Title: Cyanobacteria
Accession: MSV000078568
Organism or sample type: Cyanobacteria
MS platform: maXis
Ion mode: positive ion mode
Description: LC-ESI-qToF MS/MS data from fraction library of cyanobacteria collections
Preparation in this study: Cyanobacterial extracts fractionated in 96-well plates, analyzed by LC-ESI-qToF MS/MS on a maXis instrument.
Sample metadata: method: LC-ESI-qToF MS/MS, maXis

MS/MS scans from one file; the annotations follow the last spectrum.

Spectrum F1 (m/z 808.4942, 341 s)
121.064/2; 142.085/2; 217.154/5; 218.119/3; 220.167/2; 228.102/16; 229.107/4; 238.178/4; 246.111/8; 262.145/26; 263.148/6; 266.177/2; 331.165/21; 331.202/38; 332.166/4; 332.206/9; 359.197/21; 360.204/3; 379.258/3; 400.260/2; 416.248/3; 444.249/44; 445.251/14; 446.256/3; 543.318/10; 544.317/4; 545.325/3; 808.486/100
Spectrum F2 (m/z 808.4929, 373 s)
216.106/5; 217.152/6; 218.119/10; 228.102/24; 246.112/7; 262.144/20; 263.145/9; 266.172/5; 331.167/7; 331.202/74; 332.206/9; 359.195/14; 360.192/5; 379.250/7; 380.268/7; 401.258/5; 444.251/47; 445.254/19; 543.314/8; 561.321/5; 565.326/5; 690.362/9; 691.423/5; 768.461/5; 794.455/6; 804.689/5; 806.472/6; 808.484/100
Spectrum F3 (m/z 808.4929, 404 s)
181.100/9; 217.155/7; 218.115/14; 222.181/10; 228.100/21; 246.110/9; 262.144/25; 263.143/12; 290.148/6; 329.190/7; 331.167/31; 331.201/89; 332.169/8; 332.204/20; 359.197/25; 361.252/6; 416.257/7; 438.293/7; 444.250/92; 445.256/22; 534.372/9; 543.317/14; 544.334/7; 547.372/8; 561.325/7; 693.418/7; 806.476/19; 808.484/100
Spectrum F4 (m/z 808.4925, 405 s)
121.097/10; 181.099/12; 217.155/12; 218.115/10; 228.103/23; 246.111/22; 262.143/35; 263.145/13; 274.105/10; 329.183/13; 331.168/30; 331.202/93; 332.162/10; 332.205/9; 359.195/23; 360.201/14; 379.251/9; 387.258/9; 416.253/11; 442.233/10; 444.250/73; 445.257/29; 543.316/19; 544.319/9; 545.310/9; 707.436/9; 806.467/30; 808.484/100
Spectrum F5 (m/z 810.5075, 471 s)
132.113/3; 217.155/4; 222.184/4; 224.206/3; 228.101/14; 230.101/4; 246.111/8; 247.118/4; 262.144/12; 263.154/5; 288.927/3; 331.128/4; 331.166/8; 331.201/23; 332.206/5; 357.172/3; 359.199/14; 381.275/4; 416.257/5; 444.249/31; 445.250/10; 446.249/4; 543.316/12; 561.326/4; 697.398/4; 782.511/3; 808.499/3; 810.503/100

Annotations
F1 (808.4942): Likely formula C44H65N5O9 ([M+H]+, ion C44H66N5O9+). Likely class: Peptidomimetics.
Possible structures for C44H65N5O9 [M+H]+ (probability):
- Viequeamide b, C#CCCCC1OC(=O)C(C(C)C)NC(=O)C(C)N(C)C(=O)C2CCCN2C(=O)C(Cc2ccccc2)OC(=O)C(C(C)C)N(C)C(=O)C(C(C)C)NC(=O)C1(C)C 12%
- something else 88%
F2 (808.4929): Likely formula C44H65N5O9 ([M+H]+, ion C44H66N5O9+). Likely class: Peptidomimetics.
Possible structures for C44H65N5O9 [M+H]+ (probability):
- Viequeamide b, C#CCCCC1OC(=O)C(C(C)C)NC(=O)C(C)N(C)C(=O)C2CCCN2C(=O)C(Cc2ccccc2)OC(=O)C(C(C)C)N(C)C(=O)C(C(C)C)NC(=O)C1(C)C 12%
- something else 88%
F3 (808.4929): Likely formula C44H65N5O9 ([M+H]+, ion C44H66N5O9+). Likely class: Peptidomimetics.
Possible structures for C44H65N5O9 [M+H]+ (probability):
- Viequeamide b, C#CCCCC1OC(=O)C(C(C)C)NC(=O)C(C)N(C)C(=O)C2CCCN2C(=O)C(Cc2ccccc2)OC(=O)C(C(C)C)N(C)C(=O)C(C(C)C)NC(=O)C1(C)C 16%
- something else 84%
F4 (808.4925): Likely formula C44H65N5O9 ([M+H]+, ion C44H66N5O9+). Likely class: Peptidomimetics.
Possible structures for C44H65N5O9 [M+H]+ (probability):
- Viequeamide b, C#CCCCC1OC(=O)C(C(C)C)NC(=O)C(C)N(C)C(=O)C2CCCN2C(=O)C(Cc2ccccc2)OC(=O)C(C(C)C)N(C)C(=O)C(C(C)C)NC(=O)C1(C)C 16%
- something else 84%
F5 (810.5075): Likely formula C44H67N5O9 ([M+H]+, ion C44H68N5O9+). Likely class: Peptidomimetics.
Possible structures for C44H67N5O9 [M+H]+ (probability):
- Viequeamide C, C=CCCCC1OC(=O)C(C(C)C)NC(=O)C(C)N(C)C(=O)C2CCCN2C(=O)C(Cc2ccccc2)OC(=O)C(C(C)C)N(C)C(=O)C(C(C)C)NC(=O)C1(C)C 25%
- something else 75%
